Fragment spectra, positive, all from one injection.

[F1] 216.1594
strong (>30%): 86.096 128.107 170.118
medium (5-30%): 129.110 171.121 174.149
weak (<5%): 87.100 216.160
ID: [M+H]+ of C11H21NO3: Ethyl 3-(N-butylacetamido)propionate, CCCCN(CCC(=O)OCC)C(C)=O. Class: Carboxylic acids and derivatives. Estimated probability 0.95. Eluted at 3.7 min.
Possible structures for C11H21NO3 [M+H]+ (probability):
- 95% Ethyl 3-(N-butylacetamido)propionate, CCCCN(CCC(=O)OCC)C(C)=O
- 5% not listed

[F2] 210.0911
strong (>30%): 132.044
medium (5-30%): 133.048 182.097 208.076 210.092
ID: Composition C14H12NO+; not identified further. Estimated probability 0.99. Eluted at 3.5 min.

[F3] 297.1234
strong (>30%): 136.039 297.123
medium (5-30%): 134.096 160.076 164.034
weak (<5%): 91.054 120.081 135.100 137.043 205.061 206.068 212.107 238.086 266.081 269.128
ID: C17H17N2O3+; most likely C17H16N2O3 as [M+H]+. No structure assigned. Class: Benzodiazepines. Estimated probability 1.00. Eluted at 3.4 min.
Possible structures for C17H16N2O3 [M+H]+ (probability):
- 17% CN1C(=O)c2cc(O)ccc2NC(=O)C1Cc1ccccc1 (in silico)
- 83% not listed

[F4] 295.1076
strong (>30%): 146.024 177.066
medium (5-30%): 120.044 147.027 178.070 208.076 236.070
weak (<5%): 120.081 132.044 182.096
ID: C17H14N2O3, seen as [M+H]+. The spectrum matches cyclopenin, CN1C(=O)c2ccccc2NC(=O)C12OC2c1ccccc1 (MSI level 2). Eluted at 3.4 min.

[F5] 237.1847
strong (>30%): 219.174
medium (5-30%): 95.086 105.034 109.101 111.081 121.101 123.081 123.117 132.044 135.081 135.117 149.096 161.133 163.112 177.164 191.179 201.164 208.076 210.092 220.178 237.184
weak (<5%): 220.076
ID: C15H25O2+; most likely C15H24O2 as [M+H]+. No structure assigned. Estimated probability 0.97. Eluted at 3.7 min.
Possible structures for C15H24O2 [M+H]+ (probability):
- 5% CC1=CC(=O)CC2(C)CCC(O)(C(C)C)CC12
- 4% CC1=CC(=O)CC2(C)CCC(O)(C(C)C)C2C1
- 3% 11-hydroxyeremophil-1(10)-en-2-one, CC1CC(=O)C=C2CCC(C(C)(C)O)CC21C
- 88% not listed

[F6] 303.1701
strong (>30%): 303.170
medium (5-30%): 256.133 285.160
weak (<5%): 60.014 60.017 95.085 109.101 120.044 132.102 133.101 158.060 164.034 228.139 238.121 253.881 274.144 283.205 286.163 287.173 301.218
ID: C17H23N2O3+; most likely C17H22N2O3 as [M+H]+. No structure assigned. Estimated probability 0.74. Eluted at 3.8 min.

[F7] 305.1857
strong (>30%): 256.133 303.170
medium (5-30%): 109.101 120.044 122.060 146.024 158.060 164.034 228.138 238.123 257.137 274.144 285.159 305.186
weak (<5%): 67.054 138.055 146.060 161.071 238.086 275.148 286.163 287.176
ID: Tentative composition C17H25N2O3+. Estimated probability 0.74. Eluted at 3.7 min.

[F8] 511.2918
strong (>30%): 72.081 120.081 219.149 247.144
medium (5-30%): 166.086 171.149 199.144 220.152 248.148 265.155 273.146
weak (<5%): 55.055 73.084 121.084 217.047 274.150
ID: Composition C28H39N4O5+; not identified further. Estimated probability 1.00. Eluted at 3.9 min.

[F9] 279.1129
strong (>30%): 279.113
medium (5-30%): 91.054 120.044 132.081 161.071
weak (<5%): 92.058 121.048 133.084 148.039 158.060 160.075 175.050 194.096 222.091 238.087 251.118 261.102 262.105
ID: [M+H]+ of 3-benzylidene-4-methyl-1H-1,4-benzodiazepine-2,5-dione (C17H14N2O2); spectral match. CN1C(=O)c2ccccc2NC(=O)C1=Cc1ccccc1 Isomers are not excluded. Eluted at 3.8 min.

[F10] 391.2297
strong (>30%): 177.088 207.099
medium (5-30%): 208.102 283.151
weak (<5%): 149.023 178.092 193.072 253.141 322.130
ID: [M+H]+ of C15H30N6O6: Hexa(methoxymethyl)melamine, COCN(COC)c1nc(N(COC)COC)nc(N(COC)COC)n1. Class: Organonitrogen compounds. Estimated probability 0.92. Eluted at 3.8 min.
Possible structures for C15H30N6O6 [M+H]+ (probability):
- 92% Hexa(methoxymethyl)melamine, COCN(COC)c1nc(N(COC)COC)nc(N(COC)COC)n1
- 8% not listed

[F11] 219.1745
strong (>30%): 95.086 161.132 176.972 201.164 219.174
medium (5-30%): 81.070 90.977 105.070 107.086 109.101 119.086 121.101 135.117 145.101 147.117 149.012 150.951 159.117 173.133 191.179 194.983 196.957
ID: Composition C15H23O+; not identified further. Estimated probability 1.00. Eluted at 3.2 min.

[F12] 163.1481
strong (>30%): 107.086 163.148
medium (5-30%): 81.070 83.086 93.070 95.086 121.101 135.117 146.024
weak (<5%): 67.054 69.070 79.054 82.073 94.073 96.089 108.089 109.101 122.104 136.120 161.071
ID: Composition C12H19+; not identified further. Estimated probability 1.00. Eluted at 3.6 min.

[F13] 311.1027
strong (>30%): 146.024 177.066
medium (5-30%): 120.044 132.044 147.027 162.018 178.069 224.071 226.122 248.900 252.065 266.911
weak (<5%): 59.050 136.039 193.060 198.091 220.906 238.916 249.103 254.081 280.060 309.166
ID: Level 3: C17H14N2O4 | [M+H]+ | Cyclopenol or isomer | CN1C(=O)c2ccccc2NC(=O)C12OC2c1cccc(O)c1. Eluted at 3.1 min.

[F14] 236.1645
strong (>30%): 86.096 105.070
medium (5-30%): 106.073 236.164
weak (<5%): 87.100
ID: C14H22NO2+; most likely C14H21NO2 as [M+H]+. No structure assigned. Estimated probability 1.00. Eluted at 3.0 min.

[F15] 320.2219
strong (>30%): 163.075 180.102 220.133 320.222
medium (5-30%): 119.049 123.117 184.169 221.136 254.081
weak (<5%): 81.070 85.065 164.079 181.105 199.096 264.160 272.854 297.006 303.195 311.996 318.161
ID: C19H30NO3+; most likely C19H29NO3 as [M+H]+. No structure assigned. Estimated probability 0.97. Eluted at 2.9 min.
Possible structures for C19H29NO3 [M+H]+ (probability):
- 15% Cc1ccc(C(=O)OCCN2C(C)(C)CC(O)CC2(C)C)cc1 (in silico)
- 85% not listed

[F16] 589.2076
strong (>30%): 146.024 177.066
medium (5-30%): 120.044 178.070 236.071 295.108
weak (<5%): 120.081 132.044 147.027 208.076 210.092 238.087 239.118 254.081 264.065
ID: Composition C34H29N4O6+; not identified further. Class: Benzodiazepines. Estimated probability 0.93. Eluted at 3.5 min.
Possible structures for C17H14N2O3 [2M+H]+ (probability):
- 30% cyclopenin, CN1C(=O)c2ccccc2N=C(O)C12OC2c1ccccc1
- 70% not listed

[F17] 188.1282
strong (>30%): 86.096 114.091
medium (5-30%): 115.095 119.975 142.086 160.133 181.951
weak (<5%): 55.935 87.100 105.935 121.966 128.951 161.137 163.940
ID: C9H18NO3+; most likely C9H17NO3 as [M+H]+. No structure assigned. Estimated probability 0.91. Eluted at 3.3 min.

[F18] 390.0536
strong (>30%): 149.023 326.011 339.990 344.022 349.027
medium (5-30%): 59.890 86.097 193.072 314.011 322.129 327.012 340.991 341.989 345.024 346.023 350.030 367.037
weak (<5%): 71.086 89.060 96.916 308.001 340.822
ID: Not annotated. Eluted at 3.2 min.

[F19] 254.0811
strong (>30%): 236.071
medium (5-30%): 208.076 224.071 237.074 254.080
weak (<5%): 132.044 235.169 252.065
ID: C15H12NO3+; most likely C15H11NO3 as [M+H]+. No structure assigned. Estimated probability 0.97. Eluted at 3.1 min.
Possible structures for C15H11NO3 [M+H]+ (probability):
- 26% 1-amino-2-(hydroxymethyl)anthracene-9,10-dione, Nc1c(CO)ccc2c1C(=O)c1ccccc1C2=O
- 4% 2-[4-(hydroxymethyl)phenyl]-1-oxidoindol-1-ium-3-one, O=C1C(c2ccc(CO)cc2)=[N+]([O-])c2ccccc21
- 70% not listed

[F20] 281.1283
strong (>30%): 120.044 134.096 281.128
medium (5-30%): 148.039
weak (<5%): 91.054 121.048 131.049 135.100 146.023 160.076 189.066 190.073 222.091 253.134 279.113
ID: Putatively cyclopeptine (C17H16N2O2, [M+H]+): CN1C(=O)c2ccccc2NC(=O)C1Cc1ccccc1 Regioisomers cannot be ruled out by MS2. Eluted at 3.7 min.

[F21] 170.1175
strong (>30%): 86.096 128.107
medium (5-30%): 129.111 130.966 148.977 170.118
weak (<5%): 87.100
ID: Composition C9H16NO2+; not identified further. Possibly formed in the source. Estimated probability 0.99. Eluted at 3.7 min.

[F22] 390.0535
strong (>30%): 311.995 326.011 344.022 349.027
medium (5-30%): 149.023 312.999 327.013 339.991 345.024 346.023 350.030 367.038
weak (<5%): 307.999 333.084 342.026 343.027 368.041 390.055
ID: Unknown. Eluted at 2.8 min.

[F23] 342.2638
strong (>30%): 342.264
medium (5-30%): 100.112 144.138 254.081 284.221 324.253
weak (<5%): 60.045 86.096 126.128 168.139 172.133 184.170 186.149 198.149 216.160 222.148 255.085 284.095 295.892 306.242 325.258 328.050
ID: Tentative composition C19H36NO4+. Estimated probability 0.79. Eluted at 2.8 min.

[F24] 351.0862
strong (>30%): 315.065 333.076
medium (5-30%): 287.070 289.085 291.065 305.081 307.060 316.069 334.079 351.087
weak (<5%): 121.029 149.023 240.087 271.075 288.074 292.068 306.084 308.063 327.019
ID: C20H15O6+; most likely C20H14O6 as [M+H]+. No structure assigned. Estimated probability 0.84. Eluted at 3.8 min.
Possible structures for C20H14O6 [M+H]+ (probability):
- 23% 4,7,8,9,10-pentahydroxy-8,9-dihydro-7H-perylen-3-one, O=C1C=Cc2c3ccc(O)c4c3c(c3ccc(O)c1c23)C(O)C(O)C4O
- 20% Stemphyltoxin II, O=C1CCC2(O)c3c(ccc(O)c31)-c1ccc(O)c3c1C2C1OC1C3=O
- 16% Alteichin, O=C1CC(O)C2c3c(ccc(O)c31)-c1ccc(O)c3c1C2(O)C=CC3=O
- 41% not listed

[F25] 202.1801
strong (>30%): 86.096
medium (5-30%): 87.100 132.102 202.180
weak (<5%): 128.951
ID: C11H24NO2+; most likely C11H23NO2 as [M+H]+. No structure assigned. Estimated probability 0.97. Eluted at 3.0 min.

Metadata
Listed for the study as a whole: Alternaria sp. CIGOM4, Penicillium echinulatum CONTIG4, Biatriospora sp. CIGOM2, Penicillium sp. CIGOM10
Mass spectrometer: Q Exactive Plus
This injection: material: rice culture organic extract
Data set: CIGOM SELECTED 15 g 20210726 MASSIVE
Keywords: marine fungi, deep-sea sediments, metabolomics
Repository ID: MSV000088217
